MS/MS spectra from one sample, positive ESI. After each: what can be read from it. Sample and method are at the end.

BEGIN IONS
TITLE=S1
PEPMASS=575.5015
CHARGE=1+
95.0853 46 C7H11+
97.1009 10 C7H13+
109.1011 34 C8H13+
121.1011 12 C9H13+
123.1169 23 C9H15+
137.1326 13 C10H17+
239.2371 13 C16H31O+
245.2266 10 C18H29+
263.2372 32 C18H31O+
575.5036 100 C37H67O4+ precursor
END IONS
Composition C37H67O4+; not identified further. Class: Glycerolipids. tR 1331 s.

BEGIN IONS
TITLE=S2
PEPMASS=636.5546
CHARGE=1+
95.0852 10 C7H11+
109.1011 7 C8H13+
135.1177 6
149.1325 5 C11H17+
245.2255 6 C18H29+
263.2363 8 C18H31O+
337.2739 90 C21H37O3+
339.2891 100 C21H39O3+
365.9897 4
601.5195 33 C39H69O4+ (H2O + NH3 lost)
END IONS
Level 3: DG 18:1_18:2 | C39H70O5 | [M+NH4]+. tR 1334 s.

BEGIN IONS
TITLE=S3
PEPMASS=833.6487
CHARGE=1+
146.9819 13 C2H5NaO4P+
184.0735 2
255.1106 1
610.5927 3
628.6030 2
650.5847 100
651.5889 30
774.5774 26 C44H82NNaO6P+ (C3H9N lost)
775.5819 8
833.6522 2 C47H91N2NaO6P+ precursor
END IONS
C47H91N2NaO6P+; most likely C47H91N2O6P as [M+Na]+. No structure assigned. Class: Sphingolipids. tR 1335 s.

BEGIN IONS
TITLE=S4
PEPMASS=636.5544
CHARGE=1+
95.0849 13 C7H11+
109.1014 6 C8H13+
123.1163 5 C9H15+
135.1167 6 C10H15+
163.1472 5 C12H19+
263.2368 8 C18H31O+
265.2507 9
337.2736 97 C21H37O3+
339.2889 100 C21H39O3+
601.5176 45 C39H69O4+ (H2O + NH3 lost)
END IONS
DG 18:1_18:2, C39H70O5, [M+NH4]+; diacylglycerol by its class-specific fragments. Chain lengths come from the fragments; sn-positions and double-bond positions are open. tR 1345 s.

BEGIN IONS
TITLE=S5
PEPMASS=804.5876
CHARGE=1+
91.0539 5 C7H7+
93.0695 4 C7H9+
119.0854 5 C9H11+
124.9998 4 C2H6O4P+
131.0855 4
184.0733 100 C5H15NO4P+
185.0768 13
322.3465 13 C22H44N+
385.2737 66 C25H37O3+
420.3239 18
END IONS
Composition C47H83NO7P+; not identified further. Class: Glycerophospholipids. tR 1356 s.

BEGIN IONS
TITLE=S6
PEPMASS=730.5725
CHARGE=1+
95.0852 3
109.1010 2
121.1011 3
135.1169 3
265.2525 3
294.3153 9 C20H40N+
339.2891 100 C21H39O3+
340.2924 14
392.2923 17 C20H43NO4P+
393.2961 2
END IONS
Composition C41H81NO7P+; not identified further. Class: Glycerophospholipids. tR 1368 s.

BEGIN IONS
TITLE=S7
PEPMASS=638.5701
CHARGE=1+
95.0849 5 C7H11+
111.1152 3
121.1009 4 C9H13+
247.2418 3
265.2522 7 C18H33O+
339.2891 100 C21H39O3+
368.4008 3
444.7852 3
491.8773 3
603.5334 27 C39H71O4+ (H2O + NH3 lost)
END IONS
Fragments are those of a diacylglycerol. Mass fits DG 18:1_18:1, C39H72O5, as [M+NH4]+. tR 1390 s.

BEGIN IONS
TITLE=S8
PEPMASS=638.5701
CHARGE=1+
95.0851 8 C7H11+
109.1009 6 C8H13+
264.2682 5 C18H34N+
283.2630 100 C18H35O2+
311.2938 97 C20H39O2+
337.2733 35 C21H37O3+
339.2889 28 C21H39O3+
341.3054 43 C21H41O3+
603.5339 18 C39H71O4+ (H2O + NH3 lost)
620.5956 6
END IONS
Lipid: DG 36:2 (C39H72O5, [M+NH4]+). tR 1401 s.

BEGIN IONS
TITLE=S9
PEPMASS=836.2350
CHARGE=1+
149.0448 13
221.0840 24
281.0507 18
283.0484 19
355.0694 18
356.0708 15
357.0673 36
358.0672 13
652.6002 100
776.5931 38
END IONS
No annotation. tR 1405 s.

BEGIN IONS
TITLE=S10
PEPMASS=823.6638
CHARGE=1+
146.9819 12 C2H5NaO4P+
600.6085 2
618.6188 2
640.6008 100
641.6042 14
764.5934 43 C43H84NNaO6P+ (C3H9N lost)
765.5960 7
823.6679 3 C46H93N2NaO6P+ precursor
END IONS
C46H93N2NaO6P+; most likely C46H93N2O6P as [M+Na]+. No structure assigned. Class: Sphingolipids. tR 1422 s.

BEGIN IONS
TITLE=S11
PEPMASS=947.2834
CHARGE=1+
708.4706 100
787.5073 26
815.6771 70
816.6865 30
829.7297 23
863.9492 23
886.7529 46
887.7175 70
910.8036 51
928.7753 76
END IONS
Not annotated. tR 1439 s.

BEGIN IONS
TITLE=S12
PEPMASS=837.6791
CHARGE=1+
146.9818 15 C2H5NaO4P+
614.6233 3
615.6274 1
632.6349 2
633.6381 1
654.6161 100
655.6194 45
778.6082 43 C44H86NNaO6P+ (C3H9N lost)
779.6129 21
837.6827 4 C47H95N2NaO6P+ precursor
END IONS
C47H95N2NaO6P+; most likely C47H95N2O6P as [M+Na]+. No structure assigned. Class: Sphingolipids. tR 1441 s.

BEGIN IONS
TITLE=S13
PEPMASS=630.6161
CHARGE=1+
252.2691 15 C17H34N+
253.2726 3
264.2686 100 C18H34N+
265.2719 18
266.2855 1
282.2794 24 C18H36NO+
283.2824 4
612.6088 3
614.6238 1
630.6192 2 C42H80NO2+ precursor
END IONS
[M+H-H2O]+ of Cer 18:1;O2/24:1, C42H81NO3 (rule-based lipid annotation). Double-bond positions are not determined. tR 1454 s.

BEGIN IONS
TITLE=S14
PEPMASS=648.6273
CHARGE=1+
239.0932 3
252.2681 18 C17H34N+
262.2499 3
264.2682 100 C18H34N+
280.2642 4 C18H34NO+
282.2787 21 C18H36NO+
284.2981 3
558.1518 3
630.6125 10
648.6287 38 C42H82NO3+ precursor
END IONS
ceramide; Cer 18:1;O2/24:1; C42H81NO3; [M+H]+. tR 1457 s.

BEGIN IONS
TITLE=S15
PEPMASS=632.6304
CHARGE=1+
252.2688 13 C17H34N+
253.2722 5
264.2686 100 C18H34N+
265.2719 41
266.2849 22 C18H36N+
268.2998 5 C18H38N+
282.2792 22 C18H36NO+
283.2825 9
614.6224 32 C42H80NO+ (H2O lost)
632.6349 10 C42H82NO2+ precursor
END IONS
Level 3: Cer 18:1;O2/24:0 | C42H83NO3 | [M+H-H2O]+. tR 1460 s.

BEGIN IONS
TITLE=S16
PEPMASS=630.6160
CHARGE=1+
250.2535 14 C17H32N+
252.2691 8 C17H34N+
262.2532 100 C18H32N+
263.2567 15
264.2685 61 C18H34N+
265.2718 9
280.2636 23 C18H34NO+
281.2671 3
282.2794 15 C18H36NO+
368.3892 3
END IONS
ceramide; Cer 42:2;O2; C42H81NO3; [M+H-H2O]+. tR 1463 s.

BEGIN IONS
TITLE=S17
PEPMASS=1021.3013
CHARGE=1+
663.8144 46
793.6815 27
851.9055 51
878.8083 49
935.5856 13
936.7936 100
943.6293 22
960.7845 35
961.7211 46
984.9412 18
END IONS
No confident match or formula. tR 1470 s.

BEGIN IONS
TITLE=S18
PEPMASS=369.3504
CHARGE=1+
109.1010 6 C8H13+
135.1168 10 C10H15+
147.1168 13 C11H15+
149.1324 7 C11H17+
161.1324 15 C12H17+
175.1480 8 C13H19+
215.1793 6 C16H23+
243.2106 6 C18H27+
259.2420 6 C19H31+
369.3515 100 C27H45+ precursor
END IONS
Composition C27H45+; not identified further. Class: Steroids and steroid derivatives. tR 1501 s.

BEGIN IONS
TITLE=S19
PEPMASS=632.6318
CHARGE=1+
252.2687 12 C17H34N+
264.2684 100 C18H34N+
265.1769 2
266.2841 5 C18H36N+
278.2841 35 C19H36N+
282.2791 20 C18H36NO+
296.2946 7 C19H38NO+
368.3888 3
614.6228 3
632.6321 5 C42H82NO2+ precursor
END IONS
Lipid: Cer 42:1;O2 (C42H83NO3, [M+H-H2O]+). tR 1502 s.

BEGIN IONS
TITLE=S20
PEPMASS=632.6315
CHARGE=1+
252.2690 14 C17H34N+
253.2725 2
264.2686 100 C18H34N+
265.2719 14
282.2793 22 C18H36NO+
283.2825 3
368.3890 3
614.6235 2
632.6349 2 C42H82NO2+ precursor
END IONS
Composition C42H82NO2+; not identified further. Class: Sphingolipids. tR 1509 s.

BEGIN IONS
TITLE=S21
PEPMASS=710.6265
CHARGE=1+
95.0852 12 C7H11+
99.0801 8 C6H11O+
109.1010 9 C8H13+
239.2368 8 C16H31O+
265.2522 13 C18H33O+
411.3463 69 C25H47O4+
437.3620 100 C27H49O4+
439.3778 8 C27H51O4+
495.4405 7 C31H59O4+
577.5179 67 C37H69O4+
END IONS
[M+NH4]+ of TG 40:1, C43H80O6 (rule-based lipid annotation). tR 1515 s.

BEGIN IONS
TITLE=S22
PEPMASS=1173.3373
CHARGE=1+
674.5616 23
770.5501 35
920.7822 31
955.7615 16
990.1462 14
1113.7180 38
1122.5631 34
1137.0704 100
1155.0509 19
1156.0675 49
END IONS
Not annotated. tR 1523 s.

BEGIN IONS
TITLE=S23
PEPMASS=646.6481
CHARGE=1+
252.2689 3
264.2686 21 C18H34N+
266.2844 13 C18H36N+
278.2841 100 C19H36N+
282.2790 4
292.3000 4
296.2946 20 C19H38NO+
368.3886 2
441.2917 3
628.6389 2
END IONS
Composition C43H84NO2+; not identified further. Class: Sphingolipids. tR 1525 s.

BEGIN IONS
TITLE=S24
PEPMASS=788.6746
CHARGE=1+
95.0852 37 C7H11+
109.1010 26 C8H13+
121.1010 28 C9H13+
184.0733 100
491.4090 62 C31H55O4+
493.4250 87 C31H57O4+
517.4247 57 C33H57O4+
519.4399 28 C33H59O4+
571.4720 47 C37H63O4+
573.4869 44 C37H65O4+
END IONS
Lipid: TG 46:4 (C49H86O6, [M+NH4]+). tR 1528 s.

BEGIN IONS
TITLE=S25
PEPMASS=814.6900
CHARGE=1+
184.0734 51 C9H12O4+•
263.2335 21
517.4227 46 C33H57O4+
519.4381 38 C33H59O4+
536.2175 20
597.4859 30 C39H65O4+
629.4534 24
673.6724 23
796.5718 100
797.5789 74
END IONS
The ion is best explained as C51H92NO6+. tR 1530 s.

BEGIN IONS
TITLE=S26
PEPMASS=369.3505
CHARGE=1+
109.1011 7 C8H13+
135.1169 10 C10H15+
147.1169 12 C11H15+
149.1325 8 C11H17+
161.1325 15 C12H17+
175.1482 8 C13H19+
215.1795 6 C16H23+
243.2108 6 C18H27+
259.2422 5 C19H31+
369.3517 100 C27H45+ precursor
END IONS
Composition C27H45+; not identified further. Class: Steroids and steroid derivatives. tR 1535 s.

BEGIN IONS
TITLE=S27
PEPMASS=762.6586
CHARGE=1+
95.0852 31 C7H11+
109.1010 24 C8H13+
135.1168 22 C10H15+
463.3777 27 C29H51O4+
465.3936 60 C29H53O4+
489.3937 64 C31H53O4+
491.4091 16 C31H55O4+
549.4871 27 C35H65O4+
575.5027 100 C37H67O4+
603.5338 28 C39H71O4+
END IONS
Lipid: TG 44:3 (C47H84O6, [M+NH4]+). Only the total of carbons and double bonds is known. tR 1537 s.

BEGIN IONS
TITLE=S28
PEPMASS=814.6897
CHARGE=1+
95.0852 52 C7H11+
109.1011 34 C8H13+
121.1009 35 C9H13+
184.0731 44
493.4251 43 C31H57O4+
517.4245 48 C33H57O4+
547.4715 100 C35H63O4+
573.4870 37 C37H65O4+
601.5173 49 C39H69O4+
814.6797 74
END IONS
[M+NH4]+ of TG 48:5, C51H88O6 (rule-based lipid annotation). tR 1549 s.

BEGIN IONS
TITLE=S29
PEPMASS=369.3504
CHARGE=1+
95.0853 8 C7H11+
109.1011 10 C8H13+
135.1169 15 C10H15+
147.1169 18 C11H15+
149.1325 11 C11H17+
161.1325 23 C12H17+
175.1481 11 C13H19+
215.1795 8 C16H23+
243.2107 8 C18H27+
369.3517 100 C27H45+ precursor
END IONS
Composition C27H45+; not identified further. Class: Steroids and steroid derivatives. tR 1552 s.

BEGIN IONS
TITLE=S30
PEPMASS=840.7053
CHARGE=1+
93.0696 40 C7H9+
95.0852 79 C7H11+
109.1011 55 C8H13+
121.1011 67 C9H13+
135.1169 51 C10H15+
519.4407 48 C33H59O4+
521.4564 100 C33H61O4+
543.4401 66 C35H59O4+
573.4873 92 C37H65O4+
601.5184 60 C39H69O4+
END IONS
[M+NH4]+ of TG 50:6, C53H90O6 (rule-based lipid annotation). tR 1557 s.

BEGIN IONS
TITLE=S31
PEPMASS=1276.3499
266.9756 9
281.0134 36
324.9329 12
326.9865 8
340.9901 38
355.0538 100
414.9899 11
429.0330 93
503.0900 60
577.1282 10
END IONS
Unknown. tR 1561 s.

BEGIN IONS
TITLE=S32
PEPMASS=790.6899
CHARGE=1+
95.0851 46 C7H11+
109.1009 30 C8H13+
121.1009 29 C9H13+
493.4248 69 C31H57O4+
495.4403 68 C31H59O4+
517.4243 94 C33H57O4+
519.4394 34 C33H59O4+
545.4554 36 C35H61O4+
573.4865 50 C37H65O4+
575.5025 100 C37H67O4+
END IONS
triacylglycerol; TG 46:3; C49H88O6; [M+NH4]+. tR 1564 s.

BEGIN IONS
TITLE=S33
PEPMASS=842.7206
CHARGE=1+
95.0851 33 C7H11+
109.1007 26 C8H13+
121.1010 26 C9H13+
135.1168 18 C10H15+
263.2369 17 C18H31O+
545.4546 100 C35H61O4+
547.4724 40 C35H63O4+
571.4714 72 C37H63O4+
573.4857 29 C37H65O4+
599.4995 35
END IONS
Lipid: TG 50:5 (C53H92O6, [M+NH4]+). Only the total of carbons and double bonds is known. tR 1565 s.

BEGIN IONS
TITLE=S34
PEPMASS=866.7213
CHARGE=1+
93.0695 27 C7H9+
95.0851 51 C7H11+
109.1009 31 C8H13+
121.1010 35 C9H13+
123.1166 25 C9H15+
133.1011 25 C10H13+
135.1165 28 C10H15+
317.2083 100
521.4558 88 C33H61O4+
599.5026 58 C39H67O4+
END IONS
[M+NH4]+ of TG 52:7, C55H92O6 (rule-based lipid annotation). tR 1568 s.

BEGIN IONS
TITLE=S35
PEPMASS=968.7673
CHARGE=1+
269.2456 4
337.2918 19
621.5481 9
623.5081 93 C44H65NO+•
625.5030 5
647.5245 100 C40H71O6+
649.4927 14
671.5258 14 C42H71O6+
933.7450 5
951.7556 58
END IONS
Composition C63H102NO6+; not identified further. Class: Glycerolipids. tR 1570 s.

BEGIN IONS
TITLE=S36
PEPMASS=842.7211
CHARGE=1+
93.0696 16 C7H9+
95.0852 34 C7H11+
109.1009 23 C8H13+
121.1009 28 C9H13+
135.1168 19 C10H15+
261.2217 16 C18H29O+
545.4557 74 C35H61O4+
547.4719 100 C35H63O4+
571.4724 28 C37H63O4+
597.4866 43 C39H65O4+
END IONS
Lipid: TG 50:5 (C53H92O6, [M+NH4]+). tR 1572 s.

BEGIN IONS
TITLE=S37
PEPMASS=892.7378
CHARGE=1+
91.0539 18 C7H7+
95.0852 30 C7H11+
109.1011 19 C8H13+
119.0854 19 C9H11+
121.1010 21 C9H13+
133.1011 18 C10H13+
315.1931 50
317.2088 100
547.4721 67 C35H63O4+
635.4651 22 C41H63O5+
END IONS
triacylglycerol; TG 54:8; C57H94O6; [M+NH4]+. Only the total of carbons and double bonds is known. tR 1574 s.

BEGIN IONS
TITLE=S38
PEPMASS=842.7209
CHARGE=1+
95.0852 47 C7H11+
109.1010 34 C8H13+
121.1011 33 C9H13+
203.1793 23 C15H23+
521.4565 100 C33H61O4+
545.4570 24 C35H61O4+
549.4875 25 C35H65O4+
569.4565 24 C37H61O4+
571.4717 24 C37H63O4+
575.5024 24 C37H67O4+
END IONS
[M+NH4]+ of TG 50:5, C53H92O6 (rule-based lipid annotation). tR 1582 s.

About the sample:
Organism or sample type: Homo sapiens
Study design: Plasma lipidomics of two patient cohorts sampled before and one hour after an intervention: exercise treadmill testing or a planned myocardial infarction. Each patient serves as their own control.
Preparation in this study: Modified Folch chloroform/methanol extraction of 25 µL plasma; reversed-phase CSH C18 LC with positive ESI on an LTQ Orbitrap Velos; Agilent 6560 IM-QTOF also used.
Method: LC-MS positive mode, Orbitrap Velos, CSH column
Extract: modified Folch chloroform/methanol
Material: plasma
Data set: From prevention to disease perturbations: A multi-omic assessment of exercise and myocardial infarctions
